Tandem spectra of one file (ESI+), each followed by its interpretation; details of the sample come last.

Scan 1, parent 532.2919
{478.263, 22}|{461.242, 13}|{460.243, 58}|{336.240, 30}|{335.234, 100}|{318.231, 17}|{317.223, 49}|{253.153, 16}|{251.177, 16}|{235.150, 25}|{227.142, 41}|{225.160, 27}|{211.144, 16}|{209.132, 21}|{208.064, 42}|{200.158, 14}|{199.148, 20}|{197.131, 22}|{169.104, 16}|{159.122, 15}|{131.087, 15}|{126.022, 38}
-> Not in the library, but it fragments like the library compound (CC(CCC(=O)NCCS(=O)(=O)O)C1CCC2C3C(O)CC4CC(=O)CCC4(C)C3CC(O)C12C) offset by +18.0106 = +H2O. That gives C26H46NO8S+. Treat the relationship as a lead only. Eluted at 3.5 min.
Annotated peaks: 478.263 C26H40NO5S+; 336.240 C16H34NO6+; 335.234 C24H31O+; 317.223 C24H29+; 227.142 C16H19O+; 209.132 C16H17+; 208.064 C7H14NO4S+; 199.148 C15H19+; 197.131 C15H17+; 169.104 C10H17S+; 126.022 C2H8NO3S+

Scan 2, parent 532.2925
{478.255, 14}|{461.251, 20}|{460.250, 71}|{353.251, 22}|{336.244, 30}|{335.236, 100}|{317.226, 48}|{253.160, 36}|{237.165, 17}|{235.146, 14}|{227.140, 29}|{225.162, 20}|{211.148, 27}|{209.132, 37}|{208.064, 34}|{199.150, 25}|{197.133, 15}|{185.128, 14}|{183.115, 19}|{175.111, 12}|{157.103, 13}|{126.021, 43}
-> C26H46NO8S+; most likely C26H45NO8S as [M+H]+. No structure assigned. Likely class: Steroids and steroid derivatives. Eluted at 3.6 min.
Candidates for C26H45NO8S [M+H]+, with the chance of each: 4% CC(CCC(=O)NCCS(=O)(=O)O)C1CCC2(O)C3C(O)CC4CC(O)CC(O)C4(C)C3CCC12C; 3% CC(CCC(=O)NCCS(=O)(=O)O)C1CCC2C3C(O)C(O)C4CC(O)CCC4(C)C3CC(O)C12C (in silico); 3% CC(CCC(=O)NCCS(=O)(=O)O)C1CCC2C3C(O)CC4CC(O)CC(O)C4(C)C3CC(O)C12C (in silico); 90% not listed
Annotated peaks: 460.250 C26H38NO4S+; 235.146 C18H19+; 225.162 C17H21+; 211.148 C16H19+; 209.132 C16H17+; 208.064 C7H14NO4S+; 199.150 C12H23S+; 197.133 C15H17+; 183.115 C14H15+; 175.111 C12H15O+; 126.021 C2H8NO3S+

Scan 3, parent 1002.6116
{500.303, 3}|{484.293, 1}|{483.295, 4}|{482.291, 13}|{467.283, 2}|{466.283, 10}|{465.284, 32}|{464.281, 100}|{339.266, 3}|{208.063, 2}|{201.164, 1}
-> No confident match or formula. Eluted at 4.6 min.

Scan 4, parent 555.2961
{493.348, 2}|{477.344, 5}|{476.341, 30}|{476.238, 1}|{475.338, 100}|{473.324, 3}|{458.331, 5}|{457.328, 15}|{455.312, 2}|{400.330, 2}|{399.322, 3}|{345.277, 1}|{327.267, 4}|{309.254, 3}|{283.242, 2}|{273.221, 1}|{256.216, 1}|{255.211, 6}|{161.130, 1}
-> C27H48NaO8S+; most likely C27H48O8S as [M+Na]+. No structure assigned. Likely class: Steroids and steroid derivatives. Eluted at 4.8 min.
Annotated peaks: 475.338 C27H48NaO5+; 457.328 C27H46NaO4+; 327.267 C21H36NaO+

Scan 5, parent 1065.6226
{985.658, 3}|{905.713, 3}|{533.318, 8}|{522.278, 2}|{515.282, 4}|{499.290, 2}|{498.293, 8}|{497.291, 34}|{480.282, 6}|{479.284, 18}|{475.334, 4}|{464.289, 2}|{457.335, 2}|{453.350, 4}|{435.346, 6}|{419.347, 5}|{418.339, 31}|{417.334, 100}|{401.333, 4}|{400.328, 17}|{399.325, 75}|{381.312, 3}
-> Ion formula C54H97O16S2+; adduct and structure open. Likely class: Steroids and steroid derivatives. Eluted at 4.8 min.
Candidates for C27H48O8S [2M+H]+, with the chance of each: 24% 5b-Cyprinol sulfate, CC(CCCC(CO)COS(=O)(=O)O)C1CCC2C3C(O)CC4CC(O)CCC4(C)C3CC(O)C12C; 7% CC(CCCC(CO)COS(=O)(=O)O)C1CCC2C3C(O)CC4CC(O)CCC4(C)C3C(O)CC12C; 3% CC(CCCC(C)(O)COS(=O)(=O)O)C1CCC2C3C(O)CC4CC(O)CCC4(C)C3CC(O)C12C; 66% not listed
Annotated peaks: 419.347 C27H47O3+; 417.334 C27H45O3+

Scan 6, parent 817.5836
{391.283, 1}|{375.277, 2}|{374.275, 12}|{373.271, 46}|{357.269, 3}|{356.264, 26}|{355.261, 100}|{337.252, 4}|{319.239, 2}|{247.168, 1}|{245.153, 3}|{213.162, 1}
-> Ion formula C48H81O10+; adduct and structure open. Eluted at 5.0 min.
Candidates for C24H40O5 [2M+H]+, with the chance of each: 30% cholic acid, CC(CCC(=O)O)C1CCC2C3C(O)CC4CC(O)CCC4(C)C3CC(O)C12C; 70% not listed
Annotated peaks: 373.271 C24H37O3+; 355.261 C24H35O2+

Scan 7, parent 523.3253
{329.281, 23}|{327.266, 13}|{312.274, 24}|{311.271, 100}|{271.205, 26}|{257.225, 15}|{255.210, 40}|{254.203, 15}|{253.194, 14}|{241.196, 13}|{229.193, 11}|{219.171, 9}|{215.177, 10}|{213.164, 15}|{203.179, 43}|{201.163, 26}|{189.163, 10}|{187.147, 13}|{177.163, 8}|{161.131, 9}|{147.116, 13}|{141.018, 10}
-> Ion formula C29H47O8+; adduct and structure open. Eluted at 5.1 min.
Annotated peaks: 329.281 C23H37O+; 327.266 C23H35O+; 311.271 C23H35+; 271.205 C19H27O+; 257.225 C19H29+; 255.210 C19H27+; 253.194 C19H25+; 241.196 C18H25+; 229.193 C17H25+; 215.177 C16H23+; 213.164 C16H21+; 203.179 C15H23+; 201.163 C15H21+; 189.163 C14H21+; 187.147 C14H19+; 177.163 C13H21+; 161.131 C12H17+; 147.116 C11H15+; 141.018 C6H5O4+

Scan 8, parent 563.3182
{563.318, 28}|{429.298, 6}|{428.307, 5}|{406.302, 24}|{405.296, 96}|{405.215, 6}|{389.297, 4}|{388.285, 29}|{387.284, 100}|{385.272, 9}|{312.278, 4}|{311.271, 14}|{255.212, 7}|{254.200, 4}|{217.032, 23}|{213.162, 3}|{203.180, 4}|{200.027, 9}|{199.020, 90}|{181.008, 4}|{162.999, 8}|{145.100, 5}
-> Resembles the [M+Na]+ spectrum of 23-carboxy-7-hydroxy-24-norcholan-3-yl b-D-glucopyranosiduronic acid (CC(CCC(=O)O)C1CCC2C3C(O)CC4CC(OC5OC(C(=O)O)C(O)C(O)C5O)CCC4(C)C3CCC12C, m/z 591.3140); the precursor differs by -CO. Likely C29H48O9, observed as [M+Na]+. The formula is firmer than the structure. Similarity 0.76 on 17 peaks. Eluted at 5.2 min.
Annotated peaks: 563.318 C29H48NaO9+ precursor; 387.284 C23H40NaO3+; 162.999 C6H4NaO4+

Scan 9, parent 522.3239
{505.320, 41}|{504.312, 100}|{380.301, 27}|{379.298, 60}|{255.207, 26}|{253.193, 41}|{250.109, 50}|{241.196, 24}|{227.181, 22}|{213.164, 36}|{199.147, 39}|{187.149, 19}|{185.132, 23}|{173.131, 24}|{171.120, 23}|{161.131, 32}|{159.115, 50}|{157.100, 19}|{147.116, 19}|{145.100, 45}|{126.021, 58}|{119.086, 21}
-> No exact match. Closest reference: (((3a,7a,14a)-3,7,14-trihydroxy-24-oxocholan-24-yl)amino)ethanesulfonic acid, CC(CCC(=O)NCCS(=O)(=O)O)C1CCC2(O)C3C(O)CC4CC(O)CCC4(C)C3CCC12C ([M+H-2H2O]+ 480.2778), shifted by +42.0470 (+C3H6). That gives C29H48NO5S+. Treat the relationship as a lead only. Eluted at 5.3 min.
Annotated peaks: 504.312 C29H46NO4S+; 253.193 C19H25+; 213.164 C16H21+; 199.147 C15H19+; 187.149 C14H19+; 185.132 C14H17+; 173.131 C13H17+; 171.120 C10H19S+; 161.131 C12H17+; 159.115 C12H15+; 157.100 C12H13+; 147.116 C11H15+; 145.100 C11H13+; 126.021 C2H8NO3S+; 119.086 C9H11+

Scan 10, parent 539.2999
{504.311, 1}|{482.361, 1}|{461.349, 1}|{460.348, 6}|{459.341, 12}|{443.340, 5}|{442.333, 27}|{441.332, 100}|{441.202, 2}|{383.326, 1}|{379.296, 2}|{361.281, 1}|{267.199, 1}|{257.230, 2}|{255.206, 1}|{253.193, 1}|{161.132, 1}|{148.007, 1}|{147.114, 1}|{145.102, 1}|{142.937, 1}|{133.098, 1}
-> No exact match. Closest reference: a known compound, CC(CCC(CCO)OS(=O)(=O)O)C1CCC2C3C(O)CC4CC(O)CCC4(C)C3CC(O)C12C ([M+Na]+ 541.2806), shifted by -1.9793 (+CH2 -O). Likely C27H48O7S, observed as [M+Na]+. The link is tentative. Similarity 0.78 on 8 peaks. Eluted at 5.5 min.
Annotated peaks: 459.341 C27H48NaO4+; 443.340 C25H47O6+; 441.332 C27H46NaO3+; 161.132 C12H17+; 145.102 C11H13+

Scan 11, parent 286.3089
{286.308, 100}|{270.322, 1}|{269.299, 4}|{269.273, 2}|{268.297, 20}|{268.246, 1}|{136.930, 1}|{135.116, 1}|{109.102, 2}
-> C18H40NO+; most likely C18H39NO as [M+H]+. No structure assigned. Eluted at 5.7 min.
Annotated peaks: 286.308 C18H40NO+ precursor; 268.297 C18H38N+; 109.102 C8H13+

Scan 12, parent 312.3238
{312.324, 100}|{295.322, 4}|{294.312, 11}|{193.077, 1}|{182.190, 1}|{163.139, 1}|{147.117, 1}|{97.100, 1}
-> C20H42NO+; most likely C20H41NO as [M+H]+. No structure assigned. Eluted at 5.8 min.
Annotated peaks: 312.324 C20H42NO+ precursor; 294.312 C20H40N+; 182.190 C12H24N+; 97.100 C7H13+

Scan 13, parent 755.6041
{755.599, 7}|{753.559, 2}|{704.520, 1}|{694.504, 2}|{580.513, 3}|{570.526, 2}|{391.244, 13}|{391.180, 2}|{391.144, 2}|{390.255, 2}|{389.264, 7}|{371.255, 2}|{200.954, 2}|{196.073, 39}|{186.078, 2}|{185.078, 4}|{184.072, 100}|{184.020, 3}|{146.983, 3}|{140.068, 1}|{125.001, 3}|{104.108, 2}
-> [M+H]+ of SM 38:3;O2, C43H83N2O6P. Eluted at 7.8 min.
Annotated peaks: 755.599 C43H84N2O6P+ precursor; 196.073 C6H15NO4P+; 184.072 C5H15NO4P+

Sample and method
Source given for the study: animalia
Mass spectrometer: maXis
Preparation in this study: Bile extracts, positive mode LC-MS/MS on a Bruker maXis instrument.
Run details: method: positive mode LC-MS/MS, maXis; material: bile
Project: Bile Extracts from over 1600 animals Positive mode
Keywords: Bile Acids, Animals, Bile Salts
Repository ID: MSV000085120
